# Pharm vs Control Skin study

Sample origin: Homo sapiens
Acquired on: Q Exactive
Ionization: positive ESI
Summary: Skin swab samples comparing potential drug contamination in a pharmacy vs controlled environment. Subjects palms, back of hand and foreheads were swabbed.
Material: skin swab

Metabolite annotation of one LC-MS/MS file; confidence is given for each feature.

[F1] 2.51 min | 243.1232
# Strong
71.050 [C4H7O+], 81.070 [C6H9+], 91.054 [C7H7+], 93.070 [C7H9+], 95.049 [C6H7O+], 95.086 [C7H11+], 99.044 [C5H7O2+], 105.070 [C8H9+], 107.049 [C7H7O+], 107.086 [C8H11+], 109.065 [C7H9O+], 109.101 [C8H13+], 119.086 [C9H11+], 121.101 [C9H13+], 123.081 [C8H11O+], 125.097 [C8H13O+], 127.076 [C7H11O2+], 133.101 [C10H13+], 137.096 [C9H13O+], 140.047 [C7H8O3+•], 143.086 [C11H11+], 147.081 [C10H11O+], 149.096 [C10H13O+], 153.091 [C9H13O2+], 155.070 [C8H11O3+], 161.096 [C11H13O+], 165.091 [C10H13O2+], 167.107 [C10H15O2+], 179.106 [C11H15O2+], 181.050 [C9H9O4+], 189.091 [C12H13O2+], 193.050, 207.101 [C12H15O3+], 207.138, 225.148, 243.123 [C12H19O5+ precursor]
Which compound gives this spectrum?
Composition C12H19O5+; not identified further. Estimated probability 0.95.

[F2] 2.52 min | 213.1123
# Weak
67.055 [C5H7+], 69.070 [C5H9+], 95.049 [C6H7O+], 105.070 [C8H9+], 107.086 [C8H11+], 109.065 [C7H9O+], 119.086 [C9H11+], 125.060 [C7H9O2+], 125.096 [C8H13O+], 129.091 [C7H13O2+], 131.086 [C10H11+], 137.096 [C9H13O+], 139.075 [C8H11O2+], 149.097 [C10H13O+], 153.091 [C9H13O2+], 155.070 [C8H11O3+], 163.039, 167.107 [C10H15O2+], 169.086 [C9H13O3+], 177.091 [C11H13O2+]
# Strong
55.055 [C4H7+], 79.055 [C6H7+], 83.086 [C6H11+], 93.070 [C7H9+], 95.086 [C7H11+], 107.049 [C7H7O+], 111.081 [C7H11O+], 121.065 [C8H9O+], 121.101 [C9H13+], 135.081 [C9H11O+], 157.086 [C8H13O3+], 163.076 [C10H11O2+], 167.071 [C9H11O3+], 175.097 [C8H15O4+], 195.102 [C11H15O3+], 213.112 [C11H17O4+ precursor]
What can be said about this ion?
Composition C11H17O4+; not identified further. Estimated probability 1.00.

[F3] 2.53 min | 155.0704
# Weak
53.039 [C4H5+], 55.055, 71.050, 77.039, 81.070, 95.086, 97.065 [C6H9O+], 99.044, 105.045, 109.065 [C7H9O+], 109.101, 111.044, 125.024
# Strong
67.055 [C5H7+], 95.049 [C6H7O+], 123.044 [C7H7O2+], 140.047 [C7H8O3+•], 155.071 [C8H11O3+ precursor]
Annotation?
Composition C8H11O3+; not identified further. Estimated probability 1.00.

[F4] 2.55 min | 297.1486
# Weak
71.050 [C4H7O+], 81.070 [C6H9+], 93.070 [C7H9+], 97.065 [C6H9O+], 99.081 [C6H11O+], 105.070 [C8H9+], 109.065 [C7H9O+], 111.081 [C7H11O+], 121.065 [C8H9O+], 123.044 [C7H7O2+], 123.081 [C8H11O+], 125.096 [C8H13O+], 131.086 [C10H11+], 137.059 [C8H9O2+], 139.075 [C8H11O2+], 143.086, 145.101, 149.060 [C9H9O2+], 149.097 [C10H13O+], 153.092 [C9H13O2+], 159.081 [C11H11O+], 161.096, 181.086 [C10H13O3+], 191.107 [C12H15O2+], 225.092 [C15H13O2+], 279.100
# Strong
99.044 [C5H7O2+], 107.049 [C7H7O+], 131.049 [C9H7O+], 132.057 [C9H8O+•], 133.065 [C9H9O+], 177.091 [C11H13O2+], 199.075 [C13H11O2+], 211.075 [C14H11O2+], 237.091 [C16H13O2+], 279.139 [C19H19O2+]
What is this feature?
Composition C19H21O3+; not identified further. Estimated probability 1.00.

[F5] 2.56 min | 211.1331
# Weak
57.034 [C3H5O+], 83.049 [C5H7O+], 111.081 [C7H11O+], 125.096 [C8H13O+], 135.117 [C10H15+], 165.091 [C10H13O2+]
# Strong
55.055 [C4H7+], 67.055 [C5H7+], 71.049 [C4H7O+], 79.055 [C6H7+], 81.070 [C6H9+], 85.065 [C5H9O+], 93.070 [C7H9+], 95.049 [C6H7O+], 95.086 [C7H11+], 99.044 [C5H7O2+], 101.060 [C5H9O2+], 105.070 [C8H9+], 107.086 [C8H11+], 109.065 [C7H9O+], 113.060 [C6H9O2+], 119.085 [C9H11+], 123.081 [C8H11O+], 133.101 [C10H13+], 135.081 [C9H11O+], 147.117 [C11H15+], 149.060 [C9H9O2+], 151.112 [C10H15O+], 153.091 [C9H13O2+], 157.101 [C12H13+], 165.128 [C11H17O+], 167.071 [C9H11O3+], 175.112 [C12H15O+], 181.086 [C10H13O3+], 193.123 [C12H17O2+], 211.133 [C12H19O3+ precursor]
What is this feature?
Composition C12H19O3+; not identified further. Estimated probability 1.00.
